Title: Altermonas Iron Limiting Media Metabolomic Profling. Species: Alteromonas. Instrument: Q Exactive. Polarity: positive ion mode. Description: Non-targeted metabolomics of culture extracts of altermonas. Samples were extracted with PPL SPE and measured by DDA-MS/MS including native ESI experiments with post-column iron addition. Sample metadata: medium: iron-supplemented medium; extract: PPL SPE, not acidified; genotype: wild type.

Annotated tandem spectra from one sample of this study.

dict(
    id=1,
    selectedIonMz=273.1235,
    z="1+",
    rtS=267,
    peaks=[(273.1234, 100, "precursor"), (227.1179, 85, "C14H15N2O+ (loss of CH2O2)"), (255.1128, 28, "C15H15N2O2+ (loss of H2O)"), (86.0970, 19, "C5H12N+"), (201.1023, 15, "C12H13N2O+ (loss of C3H4O2)"), (132.1020, 9)]
)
C15H17N2O3+; most likely C15H16N2O3 as [M+H]+. No structure assigned.

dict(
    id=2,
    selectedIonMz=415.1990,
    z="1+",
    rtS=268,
    peaks=[(159.0918, 100, "C10H11N2+"), (188.0707, 91, "C11H10NO2+"), (211.1079, 53, "C10H15N2O3+"), (141.1023, 40, "C7H13N2O+"), (205.0975, 39, "C11H13N2O2+"), (206.1290, 29, "C11H16N3O+"), (271.1652, 21, "C13H23N2O4+"), (415.1939, 19, "precursor"), (146.0602, 15, "C9H8NO+"), (86.0970, 12, "C5H12N+")]
)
C21H27N4O5+; most likely C21H26N4O5 as [M+H]+. No structure assigned.
Candidates for C21H26N4O5 [M+H]+, with the chance of each: CC(C)CC1NC(=O)C(CC(=O)NC(Cc2c[nH]c3ccccc23)C(=O)O)NC1=O (in silico) 0.13; other 0.87

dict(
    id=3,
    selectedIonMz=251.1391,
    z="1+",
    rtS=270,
    peaks=[(251.1388, 100, "precursor"), (205.1335, 22, "C12H17N2O+ (loss of CH2O2)"), (167.1179, 19, "C9H15N2O+ (loss of C4H4O2)"), (177.1386, 12, "C11H17N2+ (loss of C2H2O3)"), (207.1492, 12, "C12H19N2O+ (loss of CO2)"), (233.1284, 10, "C13H17N2O2+ (loss of H2O)"), (206.1289, 7), (151.0988, 5, "C9H13NO+•"), (179.1542, 5, "C11H19N2+ (loss of C2O3)"), (155.0940, 4)]
)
C13H19N2O3+; most likely C13H18N2O3 as [M+H]+. No structure assigned.

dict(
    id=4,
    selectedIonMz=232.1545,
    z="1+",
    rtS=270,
    peaks=[(86.0969, 100, "C5H12N+"), (186.1487, 49, "C10H20NO2+ (loss of CH2O2)"), (132.1019, 33, "C6H14NO2+")]
)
The ion is C11H22NO4+. Class: Carboxylic acids and derivatives.

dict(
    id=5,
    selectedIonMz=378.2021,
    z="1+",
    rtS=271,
    peaks=[(86.0969, 100, "C5H12N+"), (120.0810, 14, "C8H10N+"), (213.1233, 14, "C10H17N2O3+"), (185.1284, 11, "C9H17N2O2+"), (166.0862, 10, "C9H12NO2+"), (100.0397, 8, "C4H6NO2+"), (150.0913, 8, "C9H12NO+"), (361.1756, 7, "C19H25N2O5+ (loss of NH3)"), (378.1988, 6, "precursor"), (168.1018, 5, "C9H14NO2+")]
)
C19H28N3O5+; most likely C19H27N3O5 as [M+H]+. No structure assigned.

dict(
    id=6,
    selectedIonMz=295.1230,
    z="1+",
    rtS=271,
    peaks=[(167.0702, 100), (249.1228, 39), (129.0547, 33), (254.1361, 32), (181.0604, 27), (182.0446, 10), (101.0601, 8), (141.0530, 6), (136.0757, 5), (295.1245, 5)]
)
No confident match or formula.

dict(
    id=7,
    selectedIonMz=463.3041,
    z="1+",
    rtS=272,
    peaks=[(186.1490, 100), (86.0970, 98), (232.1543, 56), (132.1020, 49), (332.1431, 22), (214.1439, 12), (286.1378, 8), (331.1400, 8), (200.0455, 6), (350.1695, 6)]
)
Unknown.

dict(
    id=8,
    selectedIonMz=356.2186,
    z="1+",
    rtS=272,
    peaks=[(197.1285, 100, "C10H17N2O2+"), (86.0970, 98, "C5H12N+"), (132.1020, 58, "C6H14NO2+"), (129.0660, 31, "C5H9N2O2+"), (225.1233, 15, "C11H17N2O3+"), (84.0450, 9, "C4H6NO+"), (243.1129, 8, "C14H15N2O2+"), (226.1590, 8, "C16H20N+"), (141.0659, 7, "C6H9N2O2+"), (242.1175, 5, "C15H16NO2+")]
)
The ion is C17H30N3O5+.

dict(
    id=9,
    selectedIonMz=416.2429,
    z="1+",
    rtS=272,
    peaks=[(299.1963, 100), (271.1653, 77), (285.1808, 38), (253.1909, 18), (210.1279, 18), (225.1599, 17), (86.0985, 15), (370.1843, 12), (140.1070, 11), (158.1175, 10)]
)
Unknown.

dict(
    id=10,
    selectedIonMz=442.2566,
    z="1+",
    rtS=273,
    peaks=[(424.2445, 100, "C21H34N3O6+ (loss of H2O)"), (311.1599, 69, "C15H23N2O5+"), (164.1071, 62, "C10H14NO+"), (86.0970, 39, "C5H12N+"), (378.2390, 34, "C20H32N3O4+ (loss of CH2O2 + H2O)"), (325.1763, 28, "C16H25N2O5+"), (279.1704, 26, "C15H23N2O3+"), (229.1547, 25, "C11H21N2O3+"), (198.0762, 20, "C9H12NO4+"), (212.0917, 16, "C10H14NO4+")]
)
C21H36N3O7+; most likely C21H35N3O7 as [M+H]+. No structure assigned.

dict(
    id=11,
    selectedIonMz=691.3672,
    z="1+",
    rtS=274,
    peaks=[(86.0970, 100, "C5H12N+"), (201.1235, 95, "C9H17N2O3+"), (207.1129, 69, "C11H15N2O2+"), (298.1398, 62, "C13H20N3O5+"), (120.0810, 57, "C8H10N+"), (235.1078, 46, "C12H15N2O3+"), (576.3032, 38, "C28H42N5O8+"), (183.1129, 38, "C9H15N2O2+"), (548.3082, 38, "C27H42N5O7+"), (229.1186, 36)]
)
C33H51N6O10+; most likely C33H50N6O10 as [M+H]+. No structure assigned. Class: Polypeptides.

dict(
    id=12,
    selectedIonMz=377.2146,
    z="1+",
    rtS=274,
    peaks=[(163.0727, 100, "C6H7N6+"), (239.1251, 52, "C8H19N2O6+"), (177.0884, 48, "C7H9N6+"), (207.0990, 33, "C8H11N6O+"), (247.1311, 21), (246.0759, 12), (209.1146, 11), (285.1671, 9), (283.1514, 8, "C11H19N6O3+ (loss of C3H10O3)"), (218.0809, 6)]
)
C14H28N6O6, [M+H]+: COCN(CO)c1nc(N(COC)COC)nc(N(COC)COC)n1 or an isomer (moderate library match).

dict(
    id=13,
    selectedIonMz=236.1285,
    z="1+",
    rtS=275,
    peaks=[(120.0810, 100, "C8H10N+ phenylalanine immonium"), (166.0863, 46, "C9H12NO2+ (loss of C4H6O)"), (195.1130, 39), (190.1228, 8, "C12H16NO+ (loss of CH2O2)"), (236.1260, 4, "precursor")]
)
Neutral formula C13H17NO3 ([M+H]+); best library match Phe-C4:0, SMILES CCCC(=O)NC(Cc1ccccc1)C(=O)O.

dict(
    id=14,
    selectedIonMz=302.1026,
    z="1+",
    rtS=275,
    peaks=[(173.0597, 100, "C11H9O2+"), (117.0701, 88, "C9H9+"), (145.0648, 14, "C10H9O+"), (130.0500, 8, "C5H8NO3+"), (115.0545, 7, "C9H7+"), (261.1596, 7), (120.0809, 6, "C8H10N+")]
)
The ion is C16H16NO5+.

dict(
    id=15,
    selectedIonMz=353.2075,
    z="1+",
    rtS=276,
    peaks=[(307.2017, 100, "C17H27N2O3+ (loss of CH2O2)"), (353.2071, 77, "precursor"), (194.1177, 50, "C11H16NO2+"), (220.1697, 47, "C14H22NO+"), (266.1751, 32, "C15H24NO3+ (loss of C3H5NO2)"), (263.2118, 13, "C16H27N2O+ (loss of C2H2O4)"), (279.2068, 11, "C16H27N2O2+ (loss of C2H2O3)"), (178.1227, 10, "C11H16NO+"), (176.1072, 10, "C11H14NO+"), (164.1071, 10, "C10H14NO+")]
)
The ion is C18H29N2O5+. Class: Carboxylic acids and derivatives.

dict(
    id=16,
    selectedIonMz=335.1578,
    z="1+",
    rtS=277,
    peaks=[(222.0737, 100, "C9H13NNaO4+"), (335.1580, 99, "precursor"), (236.0893, 11, "C10H15NNaO4+ (loss of C5H9NO)"), (142.0323, 4)]
)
C15H24N2NaO5+; most likely C15H24N2O5 as [M+Na]+. No structure assigned. Class: Carboxylic acids and derivatives.

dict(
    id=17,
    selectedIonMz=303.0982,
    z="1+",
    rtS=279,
    peaks=[(257.0920, 100, "C14H13N2O3+ (loss of CH2O2)"), (136.0758, 70, "C8H10NO+"), (151.0502, 11, "C7H7N2O2+"), (140.0342, 10, "C6H6NO3+"), (303.0974, 9, "precursor"), (239.0815, 8, "C14H11N2O2+ (loss of CH2O2 + H2O)"), (262.1630, 6), (112.0396, 5, "C5H6NO2+"), (120.0810, 5, "C8H10N+"), (174.0632, 4)]
)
C15H15N2O5+; most likely C15H14N2O5 as [M+H]+. No structure assigned. Class: Carboxylic acids and derivatives.
Candidates for C15H14N2O5 [M+H]+, with the chance of each: O=C(NC(Cc1ccc(O)cc1)C(=O)O)c1ncccc1O 0.34; O=C(NC(Cc1ccc(O)cc1)C(=O)O)c1cccnc1O (in silico) 0.07; other 0.59

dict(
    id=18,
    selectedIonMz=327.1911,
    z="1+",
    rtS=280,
    peaks=[(170.1176, 100, "C9H16NO2+"), (327.1913, 48, "precursor"), (168.1019, 41, "C9H14NO2+"), (86.0970, 40, "C5H12N+"), (281.1860, 36, "C15H25N2O3+ (loss of CH2O2)"), (84.0450, 15, "C4H6NO+"), (213.1234, 15, "C10H17N2O3+"), (132.1020, 12, "C6H14NO2+"), (152.1070, 11, "C9H14NO+"), (182.1177, 10, "C10H16NO2+")]
)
C16H27N2O5+; most likely C16H26N2O5 as [M+H]+. No structure assigned. Class: Carboxylic acids and derivatives.

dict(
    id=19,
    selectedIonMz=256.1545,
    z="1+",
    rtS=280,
    peaks=[(210.1489, 100, "C12H20NO2+ (loss of CH2O2)"), (130.0500, 72, "C5H8NO3+"), (256.1544, 66, "precursor"), (109.1016, 52, "C8H13+"), (84.0450, 22, "C4H6NO+"), (127.1120, 13, "C8H15O+"), (192.1383, 10, "C12H18NO+ (loss of CH2O2 + H2O)"), (238.1436, 8, "C13H20NO3+ (loss of H2O)"), (142.0863, 5, "C7H12NO2+"), (86.0970, 5, "C5H12N+")]
)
C13H22NO4+; most likely C13H21NO4 as [M+H]+. No structure assigned. Class: Carboxylic acids and derivatives.

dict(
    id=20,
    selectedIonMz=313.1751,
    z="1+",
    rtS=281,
    peaks=[(154.0863, 100, "C8H12NO2+"), (168.1020, 94, "C9H14NO2+"), (267.1708, 61, "C14H23N2O3+ (loss of CH2O2)"), (182.0813, 59, "C9H12NO3+"), (196.0970, 48, "C10H14NO3+"), (295.2048, 35), (200.1646, 34, "C11H22NO2+"), (164.0706, 33, "C9H10NO2+"), (178.0863, 31, "C10H12NO2+"), (126.0916, 22, "C7H12NO+")]
)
C15H25N2O5+; most likely C15H24N2O5 as [M+H]+. No structure assigned. Class: Carboxylic acids and derivatives.

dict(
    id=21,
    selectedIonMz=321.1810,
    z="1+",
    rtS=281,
    peaks=[(120.0810, 100, "C8H10N+"), (162.0914, 59, "C10H12NO+"), (86.0970, 46, "C5H12N+"), (132.1020, 37, "C6H14NO2+"), (190.0859, 13, "C11H12NO2+"), (166.0863, 9, "C9H12NO2+"), (128.1071, 8, "C7H14NO+"), (275.1143, 7), (231.1241, 6), (321.1790, 6, "precursor")]
)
C17H25N2O4+; most likely C17H24N2O4 as [M+H]+. No structure assigned. Class: Carboxylic acids and derivatives.
Candidates for C17H24N2O4 [M+H]+, with the chance of each: CC(=O)NC(Cc1ccccc1)C(=O)NC(CC(C)C)C(=O)O 0.45; CC(=O)NC(CC(C)C)C(=O)NC(Cc1ccccc1)C(=O)O 0.09; other 0.46

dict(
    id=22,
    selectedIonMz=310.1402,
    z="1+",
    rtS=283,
    peaks=[(151.0502, 100, "C7H7N2O2+"), (179.0451, 90, "C8H7N2O3+"), (140.0342, 14, "C6H6NO3+"), (151.0862, 11, "C8H11N2O+"), (86.0970, 7, "C5H12N+"), (94.0292, 6, "C5H4NO+")]
)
C14H20N3O5+; most likely C14H19N3O5 as [M+H]+. No structure assigned. Class: Carboxylic acids and derivatives.
Candidates for C14H19N3O5 [M+H]+, with the chance of each: CC(C)CC(NC(=O)CNC(=O)c1ncccc1O)C(=O)O (in silico) 0.17; CC(C)CC(NC(=O)CNC(=O)c1cccc(=O)[nH]1)C(=O)O (in silico) 0.03; other 0.80

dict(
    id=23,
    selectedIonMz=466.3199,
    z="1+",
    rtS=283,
    peaks=[(412.2849, 100, "C26H38NO3+ (loss of 3 H2O)"), (337.2526, 63, "C24H33O+"), (319.2420, 41, "C24H31+"), (307.1652, 26), (209.1325, 20, "C16H17+"), (178.1227, 19), (76.0400, 19, "C2H6NO2+"), (229.1555, 16), (213.1639, 15, "C16H21+"), (430.2953, 14, "C26H40NO4+ (loss of 2 H2O)")]
)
[M+H]+ of C26H43NO6. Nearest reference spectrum glycocholic acid, CC(CCC(=O)NCC(=O)O)C1CCC2C3C(O)CC4CC(O)CCC4(C)C3CC(O)C12C; the fit is partial, so an isomer is as likely. Class: Steroids and steroid derivatives.

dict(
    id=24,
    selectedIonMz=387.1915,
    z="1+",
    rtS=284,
    peaks=[(387.1917, 100, "precursor"), (341.1861, 90, "C20H25N2O3+ (loss of CH2O2)"), (254.1539, 84, "C17H20NO+"), (228.1020, 51, "C14H14NO2+"), (194.1176, 37, "C11H16NO2+"), (300.1594, 33, "C18H22NO3+ (loss of C3H5NO2)"), (198.0914, 19, "C13H12NO+"), (86.0970, 19, "C5H12N+"), (128.1071, 15, "C7H14NO+"), (212.1071, 15, "C14H14NO+")]
)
C21H27N2O5+; most likely C21H26N2O5 as [M+H]+. No structure assigned. Class: Carboxylic acids and derivatives.

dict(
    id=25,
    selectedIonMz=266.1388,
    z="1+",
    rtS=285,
    peaks=[(120.0810, 100, "C8H10N+"), (166.0863, 35, "C9H12NO2+"), (220.1327, 20, "C13H18NO2+ (loss of CH2O2)")]
)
The ion is C14H20NO4+. Class: Carboxylic acids and derivatives.

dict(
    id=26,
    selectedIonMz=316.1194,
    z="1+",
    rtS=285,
    peaks=[(187.0755, 100, "C12H11O2+"), (131.0857, 49, "C10H11+"), (86.0970, 45, "C5H12N+"), (159.0806, 34, "C11H11O+"), (132.1021, 17), (128.0623, 10, "C10H8+•"), (157.0971, 9), (130.0501, 7, "C5H8NO3+"), (203.1180, 7), (141.0700, 7, "C11H9+")]
)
The ion is C17H18NO5+. Class: Carboxylic acids and derivatives.

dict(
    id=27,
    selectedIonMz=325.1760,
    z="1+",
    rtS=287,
    peaks=[(180.1019, 100, "C10H14NO2+"), (111.0444, 60, "C6H7O2+"), (325.1755, 34, "precursor"), (279.1703, 17, "C15H23N2O3+ (loss of CH2O2)")]
)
The ion is C16H25N2O5+. Class: Carboxylic acids and derivatives.

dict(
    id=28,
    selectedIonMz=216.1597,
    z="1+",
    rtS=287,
    peaks=[(86.0970, 100, "C5H12N+"), (132.1020, 88, "C6H14NO2+ (loss of C5H8O)"), (85.0654, 17, "C5H9O+"), (170.1540, 6, "C10H20NO+ (loss of CH2O2)")]
)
C11H22NO3+; most likely C11H21NO3 as [M+H]+. No structure assigned. Class: Carboxylic acids and derivatives.
Candidates for C11H21NO3 [M+H]+, with the chance of each: 4-methyl-2-(3-methylbutanoylamino)pentanoic acid, CC(C)CC(=O)NC(CC(C)C)C(=O)O (in silico) 0.05; 4-methyl-2-(2-methylbutanoylamino)pentanoic acid, CCC(C)C(=O)NC(CC(C)C)C(=O)O 0.05; other 0.90

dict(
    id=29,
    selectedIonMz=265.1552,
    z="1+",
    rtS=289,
    peaks=[(265.1547, 100, "precursor"), (219.1491, 17, "C13H19N2O+ (loss of CH2O2)"), (120.0810, 16, "C8H10N+"), (181.1335, 13, "C10H17N2O+ (loss of C4H4O2)"), (221.1649, 12, "C13H21N2O+ (loss of CO2)"), (191.1544, 8, "C12H19N2+ (loss of C2H2O3)"), (219.1141, 7, "C12H15N2O2+ (loss of C2H6O)"), (247.1441, 5, "C14H19N2O2+ (loss of H2O)"), (165.1149, 5, "C10H15NO+•"), (223.1078, 4, "C11H15N2O3+ (loss of C3H6)")]
)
The ion is C14H21N2O3+.

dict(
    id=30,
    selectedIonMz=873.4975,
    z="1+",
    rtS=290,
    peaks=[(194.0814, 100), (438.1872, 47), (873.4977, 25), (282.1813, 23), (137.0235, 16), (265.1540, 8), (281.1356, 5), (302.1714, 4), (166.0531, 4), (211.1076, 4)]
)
Unknown.

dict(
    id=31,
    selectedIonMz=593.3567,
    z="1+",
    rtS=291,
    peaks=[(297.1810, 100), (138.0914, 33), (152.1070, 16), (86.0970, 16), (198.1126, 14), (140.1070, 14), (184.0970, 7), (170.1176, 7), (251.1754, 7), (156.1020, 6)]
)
Unknown.

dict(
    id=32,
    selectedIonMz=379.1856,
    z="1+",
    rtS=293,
    peaks=[(120.0811, 100, "C8H10N+"), (220.0969, 33, "C12H14NO3+"), (86.0971, 29, "C5H12N+"), (132.1021, 11, "C6H14NO2+"), (248.0917, 8, "C13H14NO4+"), (136.0759, 6, "C8H10NO+"), (202.0865, 5, "C12H12NO2+")]
)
C19H27N2O6+; most likely C19H26N2O6 as [M+H]+. No structure assigned. Class: Carboxylic acids and derivatives.

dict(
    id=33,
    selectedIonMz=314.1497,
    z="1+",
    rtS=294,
    peaks=[(169.0761, 100, "C11H9N2+"), (268.1446, 92, "C16H18N3O+ (loss of CH2O2)"), (187.0867, 73, "C11H11N2O+"), (215.0817, 72, "C12H11N2O2+ (loss of C5H9NO)"), (314.1497, 27, "precursor"), (297.1810, 26), (138.0914, 17, "C8H12NO+"), (201.1679, 10), (140.1071, 9, "C8H14NO+"), (86.0970, 9, "C5H12N+")]
)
C17H20N3O3+; most likely C17H19N3O3 as [M+H]+. No structure assigned.

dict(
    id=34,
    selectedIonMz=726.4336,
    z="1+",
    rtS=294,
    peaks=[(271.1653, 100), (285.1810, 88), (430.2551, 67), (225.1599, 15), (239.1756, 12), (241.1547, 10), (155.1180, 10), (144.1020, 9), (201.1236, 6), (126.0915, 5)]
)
Unknown.

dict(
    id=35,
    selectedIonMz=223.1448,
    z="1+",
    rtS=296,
    peaks=[(181.0972, 100, "C9H13N2O2+ (loss of C3H6)"), (223.1442, 44, "precursor"), (153.1023, 34, "C8H13N2O+ (loss of C4H6O)"), (135.0918, 10, "C8H11N2+ (loss of C4H8O2)"), (167.0815, 8, "C8H11N2O2+ (loss of C4H8)"), (163.0866, 6, "C9H11N2O+ (loss of C3H8O)"), (139.0502, 5, "C6H7N2O2+ (loss of C6H12)"), (177.1389, 5, "C11H17N2+ (loss of CH2O2)"), (138.0789, 4)]
)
The ion is C12H19N2O2+.

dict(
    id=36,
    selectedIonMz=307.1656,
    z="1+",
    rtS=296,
    peaks=[(86.0970, 100, "C5H12N+"), (120.0810, 38, "C8H10N+"), (132.1020, 31, "C6H14NO2+"), (148.0757, 9, "C9H10NO+")]
)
The ion is C16H23N2O4+. Class: Carboxylic acids and derivatives.

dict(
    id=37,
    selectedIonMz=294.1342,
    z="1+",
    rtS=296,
    peaks=[(136.0758, 100, "C8H10NO+"), (182.0813, 28, "C9H12NO3+"), (165.0547, 24, "C9H9O3+"), (248.1279, 15, "C14H18NO3+ (loss of CH2O2)"), (85.0654, 11, "C5H9O+"), (119.0494, 5, "C8H7O+")]
)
C15H20NO5+; most likely C15H19NO5 as [M+H]+. No structure assigned. Class: Carboxylic acids and derivatives.

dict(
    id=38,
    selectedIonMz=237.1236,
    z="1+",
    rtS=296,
    peaks=[(191.1178, 100, "C11H15N2O+ (loss of CH2O2)"), (123.0554, 79, "C6H7N2O+"), (124.0394, 13, "C6H6NO2+"), (237.1233, 8, "precursor"), (173.1074, 6, "C11H13N2+ (loss of CH2O2 + H2O)"), (96.0448, 5, "C5H6NO+"), (135.0553, 4, "C7H7N2O+")]
)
The ion is C12H17N2O3+. Class: Carboxylic acids and derivatives.
